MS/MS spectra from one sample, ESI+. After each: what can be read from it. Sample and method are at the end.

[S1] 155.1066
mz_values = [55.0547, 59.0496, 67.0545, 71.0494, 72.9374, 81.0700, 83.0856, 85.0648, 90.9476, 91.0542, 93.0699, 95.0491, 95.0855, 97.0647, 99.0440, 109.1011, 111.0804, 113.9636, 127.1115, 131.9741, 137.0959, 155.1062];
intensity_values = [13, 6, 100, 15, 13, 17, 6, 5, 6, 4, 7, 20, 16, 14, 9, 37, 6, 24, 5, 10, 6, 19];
annotation = ["C4H7+", "C3H7O+", "C5H7+", "C4H7O+", "", "C6H9+", "C6H11+", "C5H9O+", "", "C7H7+", "C7H9+", "C6H7O+", "C7H11+", "C6H9O+", "C5H7O2+", "C8H13+", "C7H11O+", "", "C8H15O+", "", "C9H13O+", "C9H15O2+ precursor"]
ID: Composition C9H15O2+; not identified further. (p = 1.00). It comes off at 4.4 min.

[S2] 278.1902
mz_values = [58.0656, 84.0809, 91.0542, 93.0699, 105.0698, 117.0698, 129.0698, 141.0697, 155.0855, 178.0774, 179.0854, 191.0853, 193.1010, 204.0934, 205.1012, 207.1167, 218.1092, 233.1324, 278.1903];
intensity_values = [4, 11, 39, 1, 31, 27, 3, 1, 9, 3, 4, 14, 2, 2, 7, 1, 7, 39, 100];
annotation = ["C3H8N+ dimethyliminium", "C5H10N+", "C7H7+ benzyl/tropylium", "", "C8H9+", "C9H9+", "C10H9+", "C11H9+", "C12H11+", "", "C14H11+", "C15H11+", "C15H13+", "", "C16H13+ (*C=C1c2ccccc2CCc2ccccc21)", "C16H15+ (*C=C1c2ccccc2CCc2ccccc21)", "C17H14+•", "C18H17+", "C20H24N+ precursor"]
ID: C20H23N, seen as [M+H]+. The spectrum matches Amitriptyline, CN(C)CCC=C1c2ccccc2CCc2ccccc21 (MSI level 2). Class: Benzenoids > Dibenzocycloheptenes. It comes off at 4.4 min.

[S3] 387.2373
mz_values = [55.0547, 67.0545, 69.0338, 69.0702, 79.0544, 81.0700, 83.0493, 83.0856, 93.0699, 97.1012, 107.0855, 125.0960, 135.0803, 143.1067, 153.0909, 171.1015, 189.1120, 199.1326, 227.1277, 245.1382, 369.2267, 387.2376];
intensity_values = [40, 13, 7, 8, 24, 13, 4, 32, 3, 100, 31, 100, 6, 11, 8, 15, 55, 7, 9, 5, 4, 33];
annotation = ["C4H7+", "C5H7+", "C4H5O+", "C5H9+", "C6H7+", "C6H9+", "", "C6H11+", "", "C7H13+", "C8H11+", "C8H13O+", "C9H11O+", "C8H15O2+", "C9H13O2+", "C9H15O3+", "C9H17O4+", "C11H19O3+", "C12H19O4+", "C12H21O5+", "", "C20H35O7+ precursor"]
ID: Composition C20H35O7+; not identified further. (p = 1.00). It comes off at 4.4 min.

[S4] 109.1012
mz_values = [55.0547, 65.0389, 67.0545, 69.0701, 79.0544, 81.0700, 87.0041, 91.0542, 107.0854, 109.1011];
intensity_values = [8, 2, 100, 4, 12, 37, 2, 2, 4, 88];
annotation = ["C4H7+", "", "C5H7+", "", "C6H7+", "C6H9+", "", "", "", "C8H13+ precursor"]
ID: Composition C8H13+; not identified further. (p = 1.00). It comes off at 4.5 min.

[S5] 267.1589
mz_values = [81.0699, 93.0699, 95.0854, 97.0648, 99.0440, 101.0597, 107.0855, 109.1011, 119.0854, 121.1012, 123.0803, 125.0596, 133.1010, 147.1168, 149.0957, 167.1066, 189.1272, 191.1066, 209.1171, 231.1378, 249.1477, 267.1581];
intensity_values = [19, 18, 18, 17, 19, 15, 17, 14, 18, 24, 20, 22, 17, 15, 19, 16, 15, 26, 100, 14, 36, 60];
annotation = ["C6H9+", "C7H9+", "C7H11+", "C6H9O+", "C5H7O2+", "C5H9O2+", "C8H11+", "C8H13+", "C9H11+", "", "C8H11O+", "C7H9O2+", "", "C11H15+", "C10H13O+", "C10H15O2+", "C13H17O+", "C12H15O2+", "C12H17O3+", "C15H19O2+", "C15H21O3+", "C15H23O4+ precursor"]
ID: Composition C15H23O4+; not identified further. (p = 1.00). It comes off at 4.5 min.

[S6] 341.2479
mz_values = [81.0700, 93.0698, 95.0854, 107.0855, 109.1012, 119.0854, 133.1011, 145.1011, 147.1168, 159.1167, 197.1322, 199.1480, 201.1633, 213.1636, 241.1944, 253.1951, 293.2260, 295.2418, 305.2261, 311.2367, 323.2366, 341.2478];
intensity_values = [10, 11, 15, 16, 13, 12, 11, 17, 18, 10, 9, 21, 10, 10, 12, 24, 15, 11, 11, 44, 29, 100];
annotation = ["C6H9+", "C7H9+", "C7H11+", "C8H11+", "C8H13+", "C9H11+", "", "C11H13+", "C11H15+", "C12H15+", "C15H17+", "C15H19+", "C15H21+", "C16H21+", "C18H25+", "C19H25+", "C22H29+", "C22H31+", "C23H29+", "C22H31O+", "C23H31O+", "C23H33O2+ precursor"]
ID: Best ion formula, uncertain: C23H33O2+. (p = 0.70). It comes off at 4.5 min.

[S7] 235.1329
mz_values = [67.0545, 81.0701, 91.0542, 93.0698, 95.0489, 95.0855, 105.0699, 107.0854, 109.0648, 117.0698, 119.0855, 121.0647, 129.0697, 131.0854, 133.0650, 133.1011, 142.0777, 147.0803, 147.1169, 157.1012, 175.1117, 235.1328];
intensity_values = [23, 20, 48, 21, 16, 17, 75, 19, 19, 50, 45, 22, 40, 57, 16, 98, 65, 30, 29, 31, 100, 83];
annotation = ["C5H7+", "C6H9+", "C7H7+", "C7H9+", "C6H7O+", "C7H11+", "C8H9+", "C8H11+", "C7H9O+", "C9H9+", "C9H11+", "C8H9O+", "C10H9+", "C10H11+", "C9H9O+", "", "C11H10+•", "C10H11O+", "C11H15+", "C12H13+", "C12H15O+", "C14H19O3+ precursor"]
ID: Composition C14H19O3+; not identified further. (p = 1.00). It comes off at 4.5 min.

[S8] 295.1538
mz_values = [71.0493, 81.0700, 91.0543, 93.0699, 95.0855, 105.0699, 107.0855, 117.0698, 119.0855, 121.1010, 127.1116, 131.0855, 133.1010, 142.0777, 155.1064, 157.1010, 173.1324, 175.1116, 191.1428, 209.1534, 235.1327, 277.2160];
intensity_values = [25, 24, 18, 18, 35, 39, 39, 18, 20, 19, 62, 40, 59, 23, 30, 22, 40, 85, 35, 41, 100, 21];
annotation = ["C4H7O+", "C6H9+", "C7H7+", "C7H9+", "C7H11+", "C8H9+", "C8H11+", "C9H9+", "C9H11+", "", "C8H15O+", "C10H11+", "", "C11H10+•", "C9H15O2+", "C12H13+", "C13H17+", "C12H15O+", "C13H19O+", "C13H21O2+", "C14H19O3+", ""]
ID: C16H23O5+; most likely C16H22O5 as [M+H]+. No structure assigned. (p = 0.95). It comes off at 4.5 min.

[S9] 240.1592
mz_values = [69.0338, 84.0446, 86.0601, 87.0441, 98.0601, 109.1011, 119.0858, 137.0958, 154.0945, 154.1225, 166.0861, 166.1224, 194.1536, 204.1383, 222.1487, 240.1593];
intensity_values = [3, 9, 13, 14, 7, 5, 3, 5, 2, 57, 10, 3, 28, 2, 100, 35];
annotation = ["", "C4H6NO+", "C4H8NO+", "C4H7O2+", "C5H8NO+", "C8H13+", "", "C9H13O+", "", "C9H16NO+", "C9H12NO2+", "", "C12H20NO+", "", "C13H20NO2+", "C13H22NO3+ precursor"]
ID: C13H22NO3+; most likely C13H21NO3 as [M+H]+. No structure assigned. (p = 0.79). It comes off at 4.6 min.

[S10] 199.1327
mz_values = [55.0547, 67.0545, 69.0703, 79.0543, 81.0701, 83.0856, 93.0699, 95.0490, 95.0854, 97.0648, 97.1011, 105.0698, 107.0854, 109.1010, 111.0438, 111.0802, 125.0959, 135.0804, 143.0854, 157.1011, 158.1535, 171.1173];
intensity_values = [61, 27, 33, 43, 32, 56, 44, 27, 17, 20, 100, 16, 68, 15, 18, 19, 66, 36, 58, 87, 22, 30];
annotation = ["C4H7+", "C5H7+", "C5H9+", "C6H7+", "C6H9+", "C6H11+", "C7H9+", "C6H7O+", "C7H11+", "C6H9O+", "C7H13+", "C8H9+", "C8H11+", "C8H13+", "C6H7O2+", "C7H11O+", "C8H13O+", "C9H11O+", "", "", "", ""]
ID: Composition C11H19O3+; not identified further. (p = 0.99). It comes off at 4.6 min.

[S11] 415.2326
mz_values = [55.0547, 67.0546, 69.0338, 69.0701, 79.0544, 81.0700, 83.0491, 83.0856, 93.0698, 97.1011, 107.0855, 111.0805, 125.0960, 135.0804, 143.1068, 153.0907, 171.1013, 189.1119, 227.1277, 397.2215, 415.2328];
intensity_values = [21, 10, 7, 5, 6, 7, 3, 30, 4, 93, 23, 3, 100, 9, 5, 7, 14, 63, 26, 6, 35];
annotation = ["C4H7+", "C5H7+", "C4H5O+", "C5H9+", "C6H7+", "C6H9+", "", "C6H11+", "", "C7H13+", "C8H11+", "", "C8H13O+", "C9H11O+", "C8H15O2+", "C9H13O2+", "C9H15O3+", "C9H17O4+", "C12H19O4+", "C21H33O7+", "C21H35O8+ precursor"]
ID: Composition C21H35O8+; not identified further. (p = 0.94). It comes off at 4.6 min.

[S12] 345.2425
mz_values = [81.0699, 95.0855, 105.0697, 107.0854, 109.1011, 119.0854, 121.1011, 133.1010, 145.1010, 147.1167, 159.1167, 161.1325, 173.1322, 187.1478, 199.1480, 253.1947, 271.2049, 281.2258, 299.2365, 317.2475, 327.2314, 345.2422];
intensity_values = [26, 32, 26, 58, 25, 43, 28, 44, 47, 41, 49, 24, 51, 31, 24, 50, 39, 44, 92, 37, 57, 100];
annotation = ["C6H9+", "C7H11+", "C8H9+", "C8H11+", "C8H13+", "C9H11+", "", "", "C11H13+", "C11H15+", "C12H15+", "C12H17+", "C13H17+", "C14H19+", "C15H19+", "C19H25+", "C19H27O+", "C21H29+", "C21H31O+", "C21H33O2+", "C22H31O2+", "C22H33O3+ precursor"]
ID: Composition C22H33O3+; not identified further. (p = 1.00). It comes off at 4.6 min.
Chance of each structure: CC(C(=O)O)C1CCC2C3CCC4CC(O)CCC4(C)C3C(=O)CC12C as [M+H-H2O]+ (0.07) | Dinoravicholic acid, CC(C(=O)O)C1C(O)CC2C3C(O)CC4CC(O)CCC4(C)C3CCC21C as [M+H-2H2O]+ (0.03) | none of these (0.90)

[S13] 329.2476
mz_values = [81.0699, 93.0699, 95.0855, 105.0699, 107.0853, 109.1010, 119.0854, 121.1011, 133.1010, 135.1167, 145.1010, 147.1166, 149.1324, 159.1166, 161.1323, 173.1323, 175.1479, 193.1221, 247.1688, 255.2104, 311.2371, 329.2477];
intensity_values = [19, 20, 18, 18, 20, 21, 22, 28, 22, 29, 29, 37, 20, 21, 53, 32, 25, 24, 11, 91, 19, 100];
annotation = ["C6H9+", "C7H9+", "C7H11+", "C8H9+", "C8H11+", "C8H13+", "C9H11+", "", "", "C10H15+", "C11H13+", "C11H15+", "C11H17+", "C12H15+", "C12H17+", "C13H17+", "C13H19+", "C12H17O2+", "C16H23O2+", "C19H27+", "C22H31O+", "C22H33O2+ precursor"]
ID: Composition C22H33O2+; not identified further. Likely class: Steroids and steroid derivatives. (p = 1.00). It comes off at 4.6 min.

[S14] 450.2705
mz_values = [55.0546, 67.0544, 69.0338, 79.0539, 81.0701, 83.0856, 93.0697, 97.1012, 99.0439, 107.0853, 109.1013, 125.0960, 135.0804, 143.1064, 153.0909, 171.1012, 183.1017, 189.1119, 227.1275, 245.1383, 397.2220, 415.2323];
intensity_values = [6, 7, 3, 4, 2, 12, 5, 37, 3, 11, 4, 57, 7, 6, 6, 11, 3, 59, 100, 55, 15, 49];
annotation = ["C4H7+", "C5H7+", "", "", "", "C6H11+", "C7H9+", "C7H13+", "", "C8H11+", "", "C8H13O+", "C9H11O+", "C8H15O2+", "C9H13O2+", "C9H15O3+", "", "C9H17O4+", "C12H19O4+", "C12H21O5+", "C21H33O7+", "C21H35O8+"]
ID: Best ion formula, uncertain: C21H40NO9+. It comes off at 4.6 min.

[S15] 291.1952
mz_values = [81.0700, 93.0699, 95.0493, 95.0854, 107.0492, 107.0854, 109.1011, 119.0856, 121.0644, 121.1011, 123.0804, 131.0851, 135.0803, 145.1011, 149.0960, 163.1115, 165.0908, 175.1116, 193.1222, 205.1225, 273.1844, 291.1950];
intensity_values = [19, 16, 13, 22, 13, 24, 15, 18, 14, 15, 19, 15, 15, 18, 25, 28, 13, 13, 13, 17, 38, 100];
annotation = ["C6H9+", "C7H9+", "C6H7O+", "C7H11+", "C7H7O+", "C8H11+", "C8H13+", "C9H11+", "C8H9O+", "", "C8H11O+", "C10H11+", "C9H11O+", "C11H13+", "C10H13O+", "C11H15O+", "", "C12H15O+", "C12H17O2+", "C13H17O2+", "C18H25O2+", "C18H27O3+ precursor"]
ID: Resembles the [M+H]+ spectrum of 1,7,7-Trimethyl-1,2,3,3a,5a,6,7,8-Octahydrocyclopenta[c]pentalene-4-Carboxylic Acid (CC1CCC2C(C(=O)O)=CC3CC(C)(C)CC132, m/z 235.1693); the precursor differs by +C3H4O. Likely C18H26O3, observed as [M+H]+. Treat the relationship as a lead only. It comes off at 4.6 min.

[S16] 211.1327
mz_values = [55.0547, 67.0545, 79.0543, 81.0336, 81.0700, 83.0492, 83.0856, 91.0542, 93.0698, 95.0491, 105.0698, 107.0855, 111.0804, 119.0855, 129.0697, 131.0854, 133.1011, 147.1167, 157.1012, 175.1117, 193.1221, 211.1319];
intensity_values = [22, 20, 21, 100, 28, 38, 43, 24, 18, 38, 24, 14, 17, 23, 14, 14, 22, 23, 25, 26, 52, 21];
annotation = ["C4H7+", "C5H7+", "C6H7+", "C5H5O+", "C6H9+", "C5H7O+", "C6H11+", "C7H7+", "C7H9+", "C6H7O+", "C8H9+", "C8H11+", "C7H11O+", "C9H11+", "C10H9+", "C10H11+", "", "C11H15+", "C12H13+", "C12H15O+", "C12H17O2+", "C12H19O3+ precursor"]
ID: Composition C12H19O3+; not identified further. (p = 1.00). It comes off at 4.7 min.

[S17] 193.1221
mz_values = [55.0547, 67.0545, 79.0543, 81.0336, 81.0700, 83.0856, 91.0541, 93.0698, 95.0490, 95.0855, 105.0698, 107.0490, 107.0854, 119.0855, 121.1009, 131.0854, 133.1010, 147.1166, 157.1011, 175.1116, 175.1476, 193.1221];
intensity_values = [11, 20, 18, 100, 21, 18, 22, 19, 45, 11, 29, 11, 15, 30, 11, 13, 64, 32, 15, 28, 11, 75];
annotation = ["C4H7+", "C5H7+", "C6H7+", "C5H5O+", "C6H9+", "C6H11+", "C7H7+", "C7H9+", "C6H7O+", "C7H11+", "C8H9+", "C7H7O+", "C8H11+", "C9H11+", "", "C10H11+", "", "C11H15+", "C12H13+", "C12H15O+", "", "C12H17O2+ precursor"]
ID: Composition C12H17O2+; not identified further. (p = 1.00). It comes off at 4.7 min.

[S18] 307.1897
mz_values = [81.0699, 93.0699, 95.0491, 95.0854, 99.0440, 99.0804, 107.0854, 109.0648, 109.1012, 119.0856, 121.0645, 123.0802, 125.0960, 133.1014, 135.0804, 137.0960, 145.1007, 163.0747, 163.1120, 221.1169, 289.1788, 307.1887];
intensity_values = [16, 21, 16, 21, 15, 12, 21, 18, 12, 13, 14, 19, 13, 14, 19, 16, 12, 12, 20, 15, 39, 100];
annotation = ["C6H9+", "C7H9+", "C6H7O+", "C7H11+", "C5H7O2+", "C6H11O+", "C8H11+", "C7H9O+", "C8H13+", "C9H11+", "C8H9O+", "C8H11O+", "C8H13O+", "", "C9H11O+", "C9H13O+", "C11H13+", "C10H11O2+", "C11H15O+", "C13H17O3+", "C18H25O3+", "C18H27O4+ precursor"]
ID: Best ion formula, uncertain: C18H27O4+. (p = 0.58). It comes off at 4.7 min.

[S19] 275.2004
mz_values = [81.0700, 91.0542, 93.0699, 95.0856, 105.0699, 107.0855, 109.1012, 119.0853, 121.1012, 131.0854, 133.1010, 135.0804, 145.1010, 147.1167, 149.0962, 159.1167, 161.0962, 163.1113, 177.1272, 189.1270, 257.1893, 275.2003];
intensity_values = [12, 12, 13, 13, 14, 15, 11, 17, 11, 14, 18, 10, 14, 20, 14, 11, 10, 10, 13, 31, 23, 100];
annotation = ["C6H9+", "C7H7+", "C7H9+", "C7H11+", "C8H9+", "C8H11+", "C8H13+", "C9H11+", "", "C10H11+", "", "C9H11O+", "C11H13+", "C11H15+", "C10H13O+", "C12H15+", "C11H13O+", "C11H15O+", "C12H17O+", "C13H17O+", "C18H25O+", "C18H27O2+ precursor"]
ID: Composition C18H27O2+; not identified further. (p = 1.00). It comes off at 4.7 min.

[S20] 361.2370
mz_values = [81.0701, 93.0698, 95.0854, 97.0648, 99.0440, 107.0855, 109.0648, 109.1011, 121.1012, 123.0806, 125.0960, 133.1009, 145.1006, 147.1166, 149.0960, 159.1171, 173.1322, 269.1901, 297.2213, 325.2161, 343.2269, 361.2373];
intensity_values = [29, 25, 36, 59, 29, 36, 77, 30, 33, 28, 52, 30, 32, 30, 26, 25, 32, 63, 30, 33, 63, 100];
annotation = ["C6H9+", "C7H9+", "C7H11+", "C6H9O+", "C5H7O2+", "C8H11+", "C7H9O+", "C8H13+", "", "C8H11O+", "C8H13O+", "", "C11H13+", "C11H15+", "C10H13O+", "C12H15+", "C13H17+", "C19H25O+", "C21H29O+", "C22H29O2+", "C22H31O3+", "C22H33O4+ precursor"]
ID: C22H33O4+; most likely C22H32O4 as [M+H]+. No structure assigned. (p = 0.82). It comes off at 4.7 min.
Chance of each structure for C22H32O4 [M+H]+: 9alpha-hydroxy-3-oxo-23,24-bisnorchol-4-en-22-oate, CC(C(=O)O)C1CCC2C3CCC4=CC(=O)CCC4(C)C3(O)CCC12C (0.37) | CC(C(=O)O)C1(O)CCC2C3CCC4=CC(=O)CCC4(C)C3CCC21C (0.06) | CC(C(=O)O)C1CC2=CC(=O)CCC2(C)C2CCC3(C)C(O)CCC3C12 (0.05) | CC1CC2C(CCC3(C)C(C(=O)C(O)O)CCC23)C2(C)CCC(=O)C=C12 (0.05) | CC12CCC(=O)C=C1CCC1C2CCC2(C)C(O)(C(=O)CO)CCC12C (0.04) | none of these (0.43)

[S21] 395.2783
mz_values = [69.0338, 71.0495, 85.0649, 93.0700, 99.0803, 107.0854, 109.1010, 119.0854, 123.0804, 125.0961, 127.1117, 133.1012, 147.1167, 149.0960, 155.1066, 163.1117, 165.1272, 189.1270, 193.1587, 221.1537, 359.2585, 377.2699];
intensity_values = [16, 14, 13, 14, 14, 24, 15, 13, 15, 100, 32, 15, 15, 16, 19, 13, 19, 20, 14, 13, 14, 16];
annotation = ["C4H5O+", "C4H7O+", "C5H9O+", "C7H9+", "C6H11O+", "C8H11+", "C8H13+", "C9H11+", "C8H11O+", "C8H13O+", "C8H15O+", "", "C11H15+", "C10H13O+", "C9H15O2+", "C11H15O+", "C11H17O+", "C13H17O+", "C13H21O+", "C14H21O2+", "C23H35O3+", ""]
ID: Composition C23H39O5+; not identified further. (p = 0.98). It comes off at 4.7 min.

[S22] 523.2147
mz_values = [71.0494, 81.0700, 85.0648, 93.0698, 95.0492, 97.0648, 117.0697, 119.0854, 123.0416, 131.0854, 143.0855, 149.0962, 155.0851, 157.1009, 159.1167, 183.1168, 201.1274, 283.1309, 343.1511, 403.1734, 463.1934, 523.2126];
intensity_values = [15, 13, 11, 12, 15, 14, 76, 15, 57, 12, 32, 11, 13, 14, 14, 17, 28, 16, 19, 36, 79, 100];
annotation = ["C4H7O+", "C6H9+", "C5H9O+", "C7H9+", "C6H7O+", "C6H9O+", "C9H9+", "C9H11+", "C5H8NaO2+", "C10H11+", "C11H11+", "C10H13O+", "C12H11+", "C12H13+", "C12H15+", "C14H15+", "C14H17O+", "C16H20NaO3+", "C18H24NaO5+", "C20H28NaO7+", "C22H32NaO9+", "C24H36NaO11+ precursor"]
ID: C24H36NaO11+; most likely C24H36O11 as [M+Na]+. No structure assigned. (p = 0.95). It comes off at 4.8 min.

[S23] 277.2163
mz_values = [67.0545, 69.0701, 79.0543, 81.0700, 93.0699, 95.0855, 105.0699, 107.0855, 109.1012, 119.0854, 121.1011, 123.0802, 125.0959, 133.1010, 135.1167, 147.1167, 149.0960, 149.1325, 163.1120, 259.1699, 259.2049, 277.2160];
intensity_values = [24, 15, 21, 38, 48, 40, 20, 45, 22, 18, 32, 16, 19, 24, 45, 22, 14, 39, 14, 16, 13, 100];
annotation = ["C5H7+", "C5H9+", "C6H7+", "C6H9+", "C7H9+", "C7H11+", "C8H9+", "C8H11+", "C8H13+", "C9H11+", "", "C8H11O+", "C8H13O+", "", "C10H15+", "C11H15+", "C10H13O+", "C11H17+", "C11H15O+", "", "C18H27O+", "C18H29O2+ precursor"]
ID: Composition C18H29O2+; not identified further. (p = 1.00). It comes off at 4.8 min.

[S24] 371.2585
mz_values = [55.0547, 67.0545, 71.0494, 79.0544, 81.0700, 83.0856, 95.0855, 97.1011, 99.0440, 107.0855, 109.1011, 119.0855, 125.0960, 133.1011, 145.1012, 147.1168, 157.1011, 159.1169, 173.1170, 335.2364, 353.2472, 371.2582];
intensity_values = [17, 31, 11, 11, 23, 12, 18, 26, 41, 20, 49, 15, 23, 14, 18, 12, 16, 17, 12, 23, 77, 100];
annotation = ["C4H7+", "C5H7+", "C4H7O+", "C6H7+", "C6H9+", "C6H11+", "C7H11+", "C7H13+", "C5H7O2+", "C8H11+", "C8H13+", "C9H11+", "C8H13O+", "", "C11H13+", "C11H15+", "C12H13+", "C12H15+", "C9H17O3+", "C24H31O+", "C24H33O2+", "C24H35O3+ precursor"]
ID: Best ion formula, uncertain: C24H35O3+. (p = 0.80). It comes off at 4.8 min.

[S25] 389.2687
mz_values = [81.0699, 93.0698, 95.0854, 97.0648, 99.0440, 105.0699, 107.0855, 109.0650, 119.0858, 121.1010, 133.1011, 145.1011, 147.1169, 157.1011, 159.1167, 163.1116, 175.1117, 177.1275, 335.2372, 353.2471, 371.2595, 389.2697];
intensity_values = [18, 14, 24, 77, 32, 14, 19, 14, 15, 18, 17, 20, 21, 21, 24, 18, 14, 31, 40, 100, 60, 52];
annotation = ["C6H9+", "C7H9+", "C7H11+", "C6H9O+", "C5H7O2+", "C8H9+", "C8H11+", "C7H9O+", "C9H11+", "", "", "C11H13+", "C11H15+", "C12H13+", "C12H15+", "C11H15O+", "C12H15O+", "C12H17O+", "C24H31O+", "C24H33O2+", "", "C24H37O4+ precursor"]
ID: Composition C24H37O4+; not identified further. Likely class: Steroids and steroid derivatives. (p = 1.00). It comes off at 4.8 min.

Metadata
Source given for the study: environmental samples
Instrument: Q Exactive
Preparation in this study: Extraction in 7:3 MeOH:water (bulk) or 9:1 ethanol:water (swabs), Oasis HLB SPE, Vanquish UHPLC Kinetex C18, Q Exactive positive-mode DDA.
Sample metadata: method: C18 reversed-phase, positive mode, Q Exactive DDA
Dataset: Earth Microbiome Project - EMP500 - Metabolomics v2 - Q-Exactive
Tags: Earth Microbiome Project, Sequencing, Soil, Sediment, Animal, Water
